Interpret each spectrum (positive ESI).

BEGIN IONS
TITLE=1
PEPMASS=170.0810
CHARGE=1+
70.065 67 C4H8N+ loss of C4H4O3
81.034 111 C5H5O+ loss of C3H7NO2
95.060 104
96.044 89 C5H6NO+ loss of C3H6O2
96.063 114
99.055 181
100.076 198 C5H10NO+ loss of C3H2O2
103.024 51
105.003 72
108.044 78 C6H6NO+ loss of C2H6O2
109.076 69
110.060 79 C6H8NO+ loss of C2H4O2
111.044 64 C6H7O2+ loss of C2H5NO
119.019 100
123.047 68
124.076 69 C7H10NO+ loss of CH2O2
126.030 49
126.055 117 C6H8NO2+ loss of C2H4O
128.019 129
128.071 52 C6H10NO2+ loss of C2H2O
134.060 226 C8H8NO+ loss of 2 H2O
141.041 75
142.035 155
146.030 55
151.059 101
152.071 689 C8H10NO2+ loss of H2O
153.102 139
170.081 999 C8H12NO3+ precursor
END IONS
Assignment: The ion is C8H12NO3+. (p = 1.00). It comes off at 21 s.
Chance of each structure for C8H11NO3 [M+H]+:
pyridoxine, Cc1ncc(CO)c(CO)c1O, p=0.19
something else, p=0.81

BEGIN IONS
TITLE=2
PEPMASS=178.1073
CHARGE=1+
70.065 62 C4H8N+ loss of C3H8O4
72.045 55 C3H6NO+ loss of C4H10O3
88.076 124 C4H10NO+ loss of C3H6O3
116.071 999 C5H10NO2+ loss of C2H6O2
149.012 124
160.097 42 C7H14NO3+ loss of H2O
END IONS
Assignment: Ion C7H16NO4+, likely [M+H]+ of C7H15NO4; structure open. (p = 0.97). It comes off at 23 s.
Chance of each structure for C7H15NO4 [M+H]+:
O=CN(CCO)CCOCCO (in silico), p=0.20
2-[bis(2-hydroxyethyl)amino]ethyl formate, O=COCCN(CCO)CCO, p=0.03
something else, p=0.77

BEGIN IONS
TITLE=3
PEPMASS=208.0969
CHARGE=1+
56.965 66
59.050 67 C3H7O+ loss of C8H7NO2
70.065 116 C4H8N+ loss of C7H6O3
84.081 57 C5H10N+ loss of C6H4O3
84.960 145
87.044 339 C4H7O2+ loss of C7H7NO
89.060 142
102.055 209 C4H8NO2+ loss of C7H6O
103.039 602 C4H7O3+ loss of C7H7N
103.075 40 C5H11O2+ loss of C6H3NO
112.076 94 C6H10NO+ loss of C5H4O2
120.081 135 C8H10N+ loss of C3H4O3
121.089 60
124.039 223 C6H6NO2+ loss of C5H8O
133.034 39
140.071 44 C7H10NO2+ loss of C4H4O
162.091 113 C10H12NO+ loss of CH2O2
163.097 63
167.057 42
174.986 42
184.969 194
185.029 170
186.061 59
189.043 40
190.086 101 C11H12NO2+ loss of H2O
191.093 41
203.054 57
208.097 999 C11H14NO3+ precursor
END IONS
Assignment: Ion C11H14NO3+, likely [M+H]+ of C11H13NO3; structure open. (p = 0.81). It comes off at 28 s.

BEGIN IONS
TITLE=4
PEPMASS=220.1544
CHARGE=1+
56.965 46
60.045 49 C2H6NO+ loss of C8H16O3
72.081 164 C4H10N+ loss of C6H12O4
84.081 48 C5H10N+ loss of C5H12O4
86.096 40 C5H12N+ loss of C5H10O4
87.044 167 C4H7O2+ loss of C6H15NO2
90.055 169 C3H8NO2+ loss of C7H14O2
146.081 419 C6H12NO3+ loss of C4H10O
174.985 51
184.097 46
184.133 41 C10H18NO2+ loss of 2 H2O
186.113 46 C9H16NO3+ loss of CH6O
191.059 71
202.107 54
202.144 999 C10H20NO3+ loss of H2O
203.147 53
220.155 120 C10H22NO4+ precursor
END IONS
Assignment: The ion is C10H22NO4+. (p = 1.00). It comes off at 35 s.

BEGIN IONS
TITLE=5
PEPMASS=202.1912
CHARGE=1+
56.965 197
70.065 63 C4H8N+ loss of C6H16N2O
72.081 847 C4H10N+ loss of C6H14N2O
84.081 47 C5H10N+ loss of C5H14N2O
84.960 495
86.097 178 C5H12N+ loss of C5H12N2O
95.049 43 C6H7O+ loss of C4H17N3
100.991 65
102.970 94
114.091 999 C6H12NO+ loss of C4H12N2
119.001 45
120.981 47
128.107 54 C7H14NO+ loss of C3H10N2
128.986 47
131.118 142 C6H15N2O+ loss of C4H9N
133.018 45
146.997 118
156.138 80 C9H18NO+ loss of CH6N2
156.175 115
160.076 42
174.092 40
175.028 40
184.133 490
184.969 59
185.140 40
185.165 330 C10H21N2O+ loss of NH3
193.947 41
202.194 253
END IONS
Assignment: Ion C10H24N3O+, likely [M+H]+ of C10H23N3O; structure open. (p = 0.95). It comes off at 54 s.
Chance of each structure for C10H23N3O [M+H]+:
N-[4-(4-aminobutylamino)butyl]acetamide, CC(=O)NCCCCNCCCCN, p=0.11
N-[3-(4-aminobutylamino)propyl]propanamide, CCC(=O)NCCCNCCCCN (in silico), p=0.03
something else, p=0.86

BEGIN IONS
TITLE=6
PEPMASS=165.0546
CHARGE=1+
109.065 60 C7H9O+ loss of C2O2
123.044 268 C7H7O2+ loss of C2H2O
137.060 999 C8H9O2+ loss of CO
138.063 49
165.055 480 C9H9O3+ precursor
END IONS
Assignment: The ion is C9H9O3+. (p = 1.00). It comes off at 66 s.

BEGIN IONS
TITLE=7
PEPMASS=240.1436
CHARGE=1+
59.050 183 C3H7O+ loss of C6H15NO5
84.960 42
87.044 66 C4H7O2+ loss of C5H15NO4
89.060 310 C4H9O2+ loss of C5H13NO4
103.075 55 C5H11O2+ loss of C4H11NO4
117.055 999 C5H9O3+ loss of C4H13NO3
133.086 111
163.097 71 C7H15O4+ loss of C2H7NO2
223.118 196 C9H19O6+ loss of NH3
END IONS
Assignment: The ion is C9H22NO6+. Class: Carboxylic acids and derivatives. (p = 1.00). It comes off at 71 s.

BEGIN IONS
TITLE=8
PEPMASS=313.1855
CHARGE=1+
57.034 155 C3H5O+
70.066 70
72.081 86
75.044 70 C3H7O2+
84.960 88
87.044 165 C4H7O2+
89.060 999 C4H9O2+
101.060 125 C5H9O2+
116.071 89
119.070 94 C5H11O3+ loss of C8H18O5
133.086 541
151.096 57 C6H15O4+ loss of C7H14O4
163.096 74 C7H15O4+ loss of C6H14O4
177.112 79 C8H17O4+ loss of C5H12O4
239.023 197
240.018 81
248.901 87
257.033 76
258.027 50
266.911 58
290.896 59
294.917 120
295.047 94
END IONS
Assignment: Ion C13H29O8+, likely [M+H]+ of C13H28O8; structure open. (p = 0.95). It comes off at 73 s.
Chance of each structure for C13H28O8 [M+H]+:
OCCOCCOCCOCCOCCOCC(O)CO, p=0.35
something else, p=0.65

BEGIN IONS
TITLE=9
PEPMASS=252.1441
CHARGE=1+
59.050 111 C3H7O+ loss of C7H15NO5
87.044 435 C4H7O2+ loss of C6H15NO4
89.060 483 C4H9O2+ loss of C6H13NO4
103.039 999 C4H7O3+ loss of C6H15NO3
103.075 103 C5H11O2+ loss of C5H11NO4
121.086 406 C5H13O3+ loss of C5H9NO3
131.070 373 C6H11O3+ loss of C4H11NO3
133.086 455
147.065 143 C6H11O4+ loss of C4H11NO2
207.123 477 C9H19O5+ loss of CH3NO
234.952 434
235.118 577 C10H19O6+ loss of NH3
END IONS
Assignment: The ion is C10H22NO6+. (p = 0.98). It comes off at 85 s.

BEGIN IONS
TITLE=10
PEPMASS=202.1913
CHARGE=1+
56.965 164
70.065 75 C4H8N+ loss of C6H16N2O
72.081 838 C4H10N+ loss of C6H14N2O
79.054 75 C6H7+ loss of C4H17N3O
81.070 120 C6H9+ loss of C4H15N3O
84.081 126 C5H10N+ loss of C5H14N2O
84.960 336
86.097 123 C5H12N+ loss of C5H12N2O
95.049 50 C6H7O+ loss of C4H17N3
98.975 67
102.091 64 C5H12NO+ loss of C5H12N2
102.970 70
114.091 999 C6H12NO+ loss of C4H12N2
116.986 61
128.107 143 C7H14NO+ loss of C3H10N2
131.118 121 C6H15N2O+ loss of C4H9N
134.996 55
156.138 114 C9H18NO+ loss of CH6N2
156.175 195
157.018 52
161.001 46
175.028 75
184.133 862
184.970 84
185.137 51
185.165 432 C10H21N2O+ loss of NH3
193.946 98
202.192 347 C10H24N3O+ precursor
END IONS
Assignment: Ion C10H24N3O+, likely [M+H]+ of C10H23N3O; structure open. (p = 0.95). It comes off at 86 s.
Chance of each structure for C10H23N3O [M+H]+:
N-[4-(4-aminobutylamino)butyl]acetamide, CC(=O)NCCCCNCCCCN, p=0.11
N-[3-(4-aminobutylamino)propyl]propanamide, CCC(=O)NCCCNCCCCN (in silico), p=0.03
something else, p=0.86

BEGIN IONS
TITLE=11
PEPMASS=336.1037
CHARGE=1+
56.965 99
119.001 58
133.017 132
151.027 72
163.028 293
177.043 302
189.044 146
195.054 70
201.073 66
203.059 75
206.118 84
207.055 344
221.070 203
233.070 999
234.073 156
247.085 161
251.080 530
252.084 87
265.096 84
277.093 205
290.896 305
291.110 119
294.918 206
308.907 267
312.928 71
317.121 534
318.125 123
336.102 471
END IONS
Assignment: Unknown. It comes off at 102 s.

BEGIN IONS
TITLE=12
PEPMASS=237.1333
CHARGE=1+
55.935 46
87.044 999 C4H7O2+ loss of C6H14O4
213.923 122
END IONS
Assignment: Ion C10H21O6+, likely [M+H]+ of C10H20O6; structure open. (p = 0.99). It comes off at 113 s.
Chance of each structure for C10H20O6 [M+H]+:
2-[2-[2-(2-hydroxyethoxy)ethoxy]ethoxy]ethyl acetate, CC(=O)OCCOCCOCCOCCO (in silico), p=0.20
something else, p=0.80

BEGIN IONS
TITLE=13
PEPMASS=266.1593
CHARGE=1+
73.029 56 C3H5O2+ loss of C8H19NO4
81.034 58 C5H5O+ loss of C6H19NO5
81.070 46 C6H9+ loss of C5H15NO6
84.960 47
87.044 55 C4H7O2+ loss of C7H17NO4
89.060 195 C4H9O2+ loss of C7H15NO4
99.044 999 C5H7O2+ loss of C6H17NO4
101.023 53 C4H5O3+ loss of C7H19NO3
122.071 117
133.086 64
207.006 66
209.078 79
220.133 101
221.129 83
231.123 108 C11H19O5+ loss of H2O + NH3
END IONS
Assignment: Ion C11H24NO6+, likely [M+NH4]+ of C11H20O6; structure open. (p = 0.95). It comes off at 119 s.

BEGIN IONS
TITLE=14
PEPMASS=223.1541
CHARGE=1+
55.055 47 C4H7+ loss of C6H16O5
56.965 47
73.065 40 C4H9O+ loss of C6H14O4
79.055 63 C6H7+ loss of C4H16O5
81.070 47 C6H9+ loss of C4H14O5
84.960 52
87.044 53 C4H7O2+ loss of C6H16O3
89.060 999 C4H9O2+ loss of C6H14O3
107.070 45 C4H11O3+ loss of C6H12O2
110.060 56
117.055 89 C5H9O3+ loss of C5H14O2
133.086 444
151.097 167 C6H15O4+ loss of C4H8O
155.975 50
163.123 46
176.981 374
194.991 60
199.997 351
201.009 57
219.055 54
END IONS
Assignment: Ion C10H23O5+, likely [M+H]+ of C10H22O5; structure open. Class: Organooxygen compounds. (p = 0.98). It comes off at 125 s.

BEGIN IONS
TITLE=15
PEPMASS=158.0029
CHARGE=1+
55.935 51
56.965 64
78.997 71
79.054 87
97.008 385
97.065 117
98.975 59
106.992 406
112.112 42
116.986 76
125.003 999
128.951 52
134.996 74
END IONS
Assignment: Unknown. It comes off at 142 s.

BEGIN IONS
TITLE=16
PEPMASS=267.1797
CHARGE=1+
55.055 114 C4H7+
56.965 50
70.065 60
73.029 63 C3H5O2+ loss of C9H22O4
84.960 50
87.044 46 C4H7O2+ loss of C8H20O4
89.060 999 C4H9O2+ loss of C8H18O4
100.076 44
107.049 43 C7H7O+ loss of C5H20O5
107.070 76 C4H11O3+ loss of C8H16O3
117.055 45 C5H9O3+ loss of C7H18O3
117.091 52 C6H13O2+ loss of C6H14O4
133.086 405
151.097 199 C6H15O4+ loss of C6H12O2
154.047 90
244.936 127
262.946 44
END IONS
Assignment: The ion is C12H27O6+. Class: Organooxygen compounds. (p = 0.95). It comes off at 150 s.

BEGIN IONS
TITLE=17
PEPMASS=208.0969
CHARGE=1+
55.055 392 C4H7+ loss of C7H7NO3
56.965 60
59.050 85 C3H7O+ loss of C8H7NO2
80.050 239 C5H6N+ loss of C6H8O3
83.049 173 C5H7O+ loss of C6H7NO2
84.081 45 C5H10N+ loss of C6H4O3
84.960 329
90.055 42 C3H8NO2+ loss of C8H6O
91.054 53 C7H7+ loss of C4H7NO3
94.065 62 C6H8N+ loss of C5H6O3
101.060 650 C5H9O2+ loss of C6H5NO
102.970 62
108.044 999 C6H6NO+ loss of C5H8O2
112.076 73 C6H10NO+ loss of C5H4O2
120.081 487 C8H10N+ loss of C3H4O3
122.060 360 C7H8NO+ loss of C4H6O2
125.986 46
134.096 72 C9H12N+ loss of C2H2O3
143.997 106
148.076 180 C9H10NO+ loss of C2H4O2
150.091 230 C9H12NO+ loss of C2H2O2
162.091 212 C10H12NO+ loss of CH2O2
174.985 138
180.102 510 C10H14NO2+ loss of CO
184.969 581
208.097 204 C11H14NO3+ precursor
END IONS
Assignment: The ion is C11H14NO3+. (p = 0.99). It comes off at 153 s.
Chance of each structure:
5-[2-formyl-5-(hydroxymethyl)pyrrol-1-yl]pentanoic acid, O=Cc1ccc(CO)n1CCCCC(=O)O as [M+H-H2O]+ (in silico), p=0.06
CC(C)C1C(=O)OCc2ccc(C=O)n21 as [M+H]+, p=0.06
CC(CC(=O)O)Cn1c(C=O)ccc1CO as [M+H-H2O]+ (in silico), p=0.03
something else, p=0.85

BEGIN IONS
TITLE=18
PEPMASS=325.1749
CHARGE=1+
55.055 101 C4H7+
83.086 277 C6H11+
126.091 999 C7H12NO+ loss of C9H13NO4
136.076 53 C8H10NO+ loss of C8H15NO4
164.071 49 C9H10NO2+ loss of C7H15NO3
165.055 75 C9H9O3+ loss of C7H16N2O2
182.081 89 C9H12NO3+ loss of C7H13NO2
200.092 43 C9H14NO4+ loss of C7H11NO
END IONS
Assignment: Ion formula probably C16H25N2O5+. (p = 0.58). It comes off at 174 s.

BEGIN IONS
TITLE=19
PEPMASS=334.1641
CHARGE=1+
107.049 268 C7H7O+
133.065 491 C9H9O+
145.065 83 C10H9O+ loss of C8H15NO4
161.060 48 C10H9O2+ loss of C8H15NO3
187.075 235 C12H11O2+ loss of C6H13NO3
205.086 116 C12H13O3+ loss of C6H11NO2
239.107 53 C16H15O2+ loss of C2H9NO3
263.107 167 C18H15O2+ loss of H9NO3
281.117 999 C18H17O3+ loss of 2 H2O + NH3
282.120 98
END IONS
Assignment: Ion C18H24NO5+, likely [M+NH4]+ of C18H20O5; structure open. (p = 0.98). It comes off at 195 s.

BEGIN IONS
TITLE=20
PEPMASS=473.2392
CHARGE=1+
60.056 107
72.081 527 C4H10N+
89.060 43
97.076 125 C5H9N2+
107.049 51 C7H7O+
114.103 858 C5H12N3+
131.129 355 C5H15N4+
223.075 36 C15H11O2+
255.101 229 C16H15O3+
297.111 339 C18H17O4+ loss of C6H16N4O2
298.115 36
315.122 112 C18H19O5+ loss of C6H14N4O
325.107 52 C19H17O5+ loss of C5H16N4O
333.144 44 C17H21N2O5+ loss of C7H12N2O
414.191 62 C23H28NO6+ loss of CH5N3
456.213 58 C24H30N3O6+ loss of NH3
473.239 999 C24H33N4O6+ precursor
END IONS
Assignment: Ion C24H33N4O6+, likely [M+H]+ of C24H32N4O6; structure open. (p = 0.94). It comes off at 198 s.

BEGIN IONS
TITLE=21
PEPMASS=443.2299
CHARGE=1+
60.056 140
72.081 666 C4H10N+
87.044 39 C4H7O2+
89.060 135
97.076 162 C5H9N2+
101.060 135 C5H9O2+
107.049 103 C7H7O+
114.103 926 C5H12N3+
131.129 480 C5H15N4+
133.086 58
187.096 143 C9H15O4+
225.091 181 C15H13O2+
260.128 68 C15H18NO3+ loss of C8H13N3O2
267.101 142 C17H15O3+ loss of C6H16N4O2
285.111 50 C17H17O4+ loss of C6H14N4O
303.133 38 C16H19N2O4+ loss of C7H12N2O
319.176 58 C16H23N4O3+ loss of C7H8O2
384.181 49 C22H26NO5+ loss of CH5N3
425.218 76 C23H29N4O4+ loss of H2O
426.202 43 C23H28N3O5+ loss of NH3
443.229 999 C23H31N4O5+ precursor
END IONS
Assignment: Ion C23H31N4O5+, likely [M+H]+ of C23H30N4O5; structure open. (p = 0.97). It comes off at 199 s.

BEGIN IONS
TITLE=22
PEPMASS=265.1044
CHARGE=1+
56.965 13
67.055 12 C5H7+ loss of C7H11NaO5
69.070 12 C5H9+ loss of C7H9NaO5
73.065 48 C4H9O+ loss of C8H9NaO4
79.054 16 C6H7+ loss of C6H11NaO5
81.070 109 C6H9+ loss of C6H9NaO5
82.073 11
85.065 23 C5H9O+ loss of C7H9NaO4
89.060 13 C4H9O2+ loss of C8H9NaO3
95.086 19 C7H11+ loss of C5H7NaO5
105.070 15 C8H9+ loss of C4H9NaO5
107.086 13 C8H11+ loss of C4H7NaO5
109.065 61 C7H9O+ loss of C5H9NaO4
123.080 52 C8H11O+ loss of C4H7NaO4
123.117 13 C9H15+ loss of C3H3NaO5
127.075 196 C7H11O2+ loss of C5H7NaO3
128.079 21
147.117 26 C11H15+ loss of CH3NaO5
165.127 41
183.102 23 C10H15O3+ loss of C2H3NaO2
183.138 21
187.097 60 C9H15O4+ loss of C3H3NaO
205.084 269 C10H14NaO3+ loss of C2H4O2
206.087 12
229.076 13
229.143 23
247.132 17
265.105 999 C12H18NaO5+ precursor
END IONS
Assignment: Ion C12H18NaO5+, likely [M+Na]+ of C12H18O5; structure open. (p = 0.96). It comes off at 208 s.

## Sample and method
Species: Homo sapiens
Instrument: Q Exactive
Study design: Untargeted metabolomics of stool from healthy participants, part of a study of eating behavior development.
Extract: ethanol-water (9:1)
Clinical group: healthy
Method: C18 RP-UHPLC, Q Exactive, positive mode
Material: stool
Data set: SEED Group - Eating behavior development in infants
